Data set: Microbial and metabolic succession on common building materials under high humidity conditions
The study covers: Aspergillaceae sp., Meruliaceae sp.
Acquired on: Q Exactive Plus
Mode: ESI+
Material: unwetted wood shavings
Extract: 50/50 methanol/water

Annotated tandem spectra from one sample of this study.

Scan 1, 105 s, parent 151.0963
- Strong: 73.0647 [C4H9O+ (loss of C2H6O3)]; 89.0596 [C4H9O2+ (loss of C2H6O2)]
- Medium: 93.0697; 117.0908; 135.1014
- Weak: 59.0493 [C3H7O+ (loss of C3H8O3)]; 73.0283; 81.0700; 91.0540; 105.0698; 107.0855; 109.0646; 133.1011
Assignment: Ion C6H15O4+, likely [M+H]+ of C6H14O4; structure open. (p = 0.97).
Candidates for C6H14O4 [M+H]+, with the chance of each: Triethylene glycol, OCCOCCOCCO: 0.37; 1-ethoxy-2-(2-hydroperoxyethoxy)ethane, CCOCCOCCOO: 0.13; not listed: 0.50

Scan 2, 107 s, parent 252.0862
- Strong: 120.0568 [C8H8O+•]; 149.0232 [C8H5O3+]; 252.0859 [C12H14NO5+ precursor]
- Medium: 59.0493 [C3H7O+]; 68.9971 [C3HO2+]; 143.0340 [C6H7O4+]; 163.0757 [C10H11O2+ (loss of C2H3NO3)]; 188.0704 [C11H10NO2+ (loss of CH2O2 + H2O)]; 206.0813 [C11H12NO3+ (loss of CH2O2)]
- Weak: 101.0596 [C5H9O2+]; 105.0333 [C7H5O+]; 121.0599; 129.0177 [C5H5O4+]; 139.0386 [C7H7O3+]; 147.0434 [C9H7O2+]; 150.0260; 152.0461; 156.9965; 157.0136 [C6H5O5+ (loss of C6H9N)]; 158.0204; 173.0440 [C7H9O5+ (loss of C5H5N)]; 179.9992; 199.0607 [C9H11O5+ (loss of C3H3N)]; 211.9177; 217.2274
Assignment: Ion C12H14NO5+, likely [M+H]+ of C12H13NO5; structure open. (p = 0.73)

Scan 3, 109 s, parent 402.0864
- Strong: 129.0178 [C5H5O4+]
- Medium: 111.0073 [C5H3O3+]; 139.0023; 147.0285 [C5H7O5+]; 157.0127 [C6H5O5+]; 175.0232 [C6H7O6+]
- Weak: 85.0280; 193.0347 [C6H9O7+]; 301.1010
Assignment: Ion C12H20NO14+, likely [M+NH4]+ of C12H16O14; structure open. (p = 0.97)

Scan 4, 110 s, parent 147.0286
- Strong: 68.9971 [C3HO2+ (loss of C2H6O3)]; 111.0076 [C5H3O3+ (loss of 2 H2O)]; 129.0181 [C5H5O4+ (loss of H2O)]
- Medium: 86.0600; 87.0076 [C3H3O3+ (loss of C2H4O2)]; 100.0756
- Weak: 59.0494; 61.0286 [C2H5O2+ (loss of C3H2O3)]; 73.0647; 82.0650; 83.0489; 87.0439; 87.0633; 102.0549; 105.9537; 112.0110; 119.0492; 130.0078; 130.0217
Assignment: Composition C5H7O5+; not identified further. Possibly formed in the source. (p = 1.00)

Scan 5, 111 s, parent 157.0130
- Strong: 68.9971 [C3HO2+ (loss of C3H4O3)]; 111.0075 [C5H3O3+ (loss of CH2O2)]; 139.0024
- Medium: 115.9639
- Weak: 55.0543; 56.9650; 67.0541; 69.0334; 69.0699; 74.9374; 81.0696; 83.0490; 93.0697; 95.0853; 97.0281; 97.0647; 98.0601; 106.9917; 111.0440; 111.0803; 111.9682; 112.0108; 116.0706; 121.1007; 125.0230; 139.0750; 139.1115; 140.0057
Assignment: Composition C6H5O5+; not identified further. Possibly formed in the source. (p = 1.00)

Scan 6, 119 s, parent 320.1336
- Strong: 109.0284 [C6H5O2+]; 141.0543 [C7H9O3+]
- Medium: 85.0282 [C4H5O2+]; 161.0596 [C10H9O2+]; 203.0707 [C12H11O3+]
- Weak: 61.0284 [C2H5O2+]; 69.0331 [C4H5O+]; 81.0336 [C5H5O+]; 97.0280 [C5H5O2+]; 144.1016; 145.9662; 157.0495 [C7H9O4+]; 221.0807 [C12H13O4+ (loss of CH9NO4)]; 243.9297; 286.9475
Assignment: Composition C13H22NO8+; not identified further. (p = 1.00)

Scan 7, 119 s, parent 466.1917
- Strong: 71.0491 [C4H7O+]; 85.0283 [C4H5O2+]
- Medium: 57.0336 [C3H5O+]; 129.0543 [C6H9O3+]
- Weak: 63.9551; 64.0405; 83.0488 [C5H7O+]; 97.0280; 109.0283 [C6H5O2+]; 141.0544 [C7H9O3+]; 153.0546 [C8H9O3+]; 164.0921; 165.0544; 207.0646 [C11H11O4+]; 229.7899; 271.0249; 320.2447
Assignment: Ion C19H32NO12+, likely [M+NH4]+ of C19H28O12; structure open. (p = 0.99)

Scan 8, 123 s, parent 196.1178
- Strong: 73.0283 [C3H5O2+]; 81.0334 [C5H5O+]
- Medium: 89.0595 [C4H9O2+]; 98.9840; 109.0283; 113.9402; 137.0600; 163.0750
- Weak: 81.0696; 82.0367; 83.9297; 85.9453; 95.0853; 108.9613; 113.9635; 119.0490; 125.9641; 126.9712; 131.9510; 133.0855 [C6H13O3+ (loss of CH5NO2)]; 136.9308; 139.0348; 147.0438; 151.0387; 151.0964 [C6H15O4+ (loss of CH3NO)]; 153.0538; 154.9418; 154.9669; 161.0962; 164.0788; 165.0538; 177.0909; 177.1638
Assignment: Composition C7H18NO5+; not identified further. (p = 0.97)

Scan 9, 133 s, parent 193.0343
- Strong: 111.0075 [C5H3O3+ (loss of CH6O4)]; 129.0181 [C5H5O4+ (loss of CH2O2 + H2O)]; 139.0024
- Medium: 59.0493; 68.9971 [C3HO2+]; 107.9598; 133.9296; 151.9495
- Weak: 60.0525; 69.0335; 71.0491; 83.0492; 85.0283; 87.0079 [C3H3O3+]; 89.0231; 97.0280; 111.0439; 119.0491; 130.0213; 133.0648; 134.9286; 135.0439; 135.1167; 137.9646; 140.0061; 157.0131 [C6H5O5+ (loss of 2 H2O)]; 157.0496; 160.0504; 174.0548; 175.1483; 181.9569
Assignment: Tentative: Citric acid (C6H8O7, [M+H]+), O=C(O)CC(O)(CC(=O)O)C(=O)O, or a close isomer.

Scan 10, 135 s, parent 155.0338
- Strong: 113.9635; 141.0180 [C6H5O4+ (loss of CH2)]
- Medium: 67.0542 [C5H7+ (loss of C2O4)]; 72.9370; 81.0698; 95.0854; 109.1012; 111.0439 [C6H7O2+ (loss of CO2)]; 123.0075; 137.0232 [C7H5O3+ (loss of H2O)]; 155.0338 [C7H7O4+ precursor]
- Weak: 65.0385; 83.0488; 90.9476; 93.0334; 93.0698; 95.0127 [C5H3O2+ (loss of C2H4O2)]; 95.0489; 98.9841; 109.0648; 112.0471; 127.0388; 127.9793; 137.0958; 142.0213
Assignment: Composition C7H7O4+; not identified further. (p = 0.93).
Candidates for C7H6O4 [M+H]+, with the chance of each: 2,3-Dihydroxybenzoic acid, O=C(O)c1cccc(O)c1O: 0.04; Methyl coumalate, COC(=O)c1ccc(=O)oc1: 0.04; 2,5-dihydroxybenzoic acid, O=C(O)c1cc(O)ccc1O: 0.04; not listed: 0.88

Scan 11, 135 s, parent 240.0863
- Strong: 105.0333 [C7H5O+]; 148.0751 [C9H10NO+ (loss of C2H4O4)]; 163.0752 [C10H11O2+ (loss of CH3NO3)]; 176.0707 [C10H10NO2+ (loss of CH2O2 + H2O)]
- Medium: 59.0491 [C3H7O+]; 80.0493 [C5H6N+]; 89.0594 [C4H9O2+]; 96.0442 [C5H6NO+]; 97.0285 [C5H5O2+]; 164.0690; 204.0651 [C11H10NO3+ (loss of 2 H2O)]
- Weak: 68.0493 [C4H6N+]; 69.0699 [C5H9+]; 81.0697 [C6H9+]; 95.0853 [C7H11+]; 103.0752 [C5H11O2+]; 106.0367; 109.0284 [C6H5O2+]; 113.0232 [C5H5O3+]; 113.9635; 117.8774; 133.0858; 134.0602 [C8H8NO+]; 140.0470; 181.0491 [C9H9O4+ (loss of C2H5NO)]; 193.9302; 194.0811 [C10H12NO3+ (loss of CH2O2)]
Assignment: Ion C11H14NO5+, likely [M+H]+ of C11H13NO5; structure open. (p = 0.84)

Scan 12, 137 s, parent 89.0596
- Strong: 61.0285 [C2H5O2+ (loss of C2H4)]
- Medium: 72.0443
- Weak: 53.9587; 56.9649; 72.0806; 89.0595 [C4H9O2+ precursor]
Assignment: Composition C4H9O2+; not identified further. Possibly formed in the source. (p = 0.98)
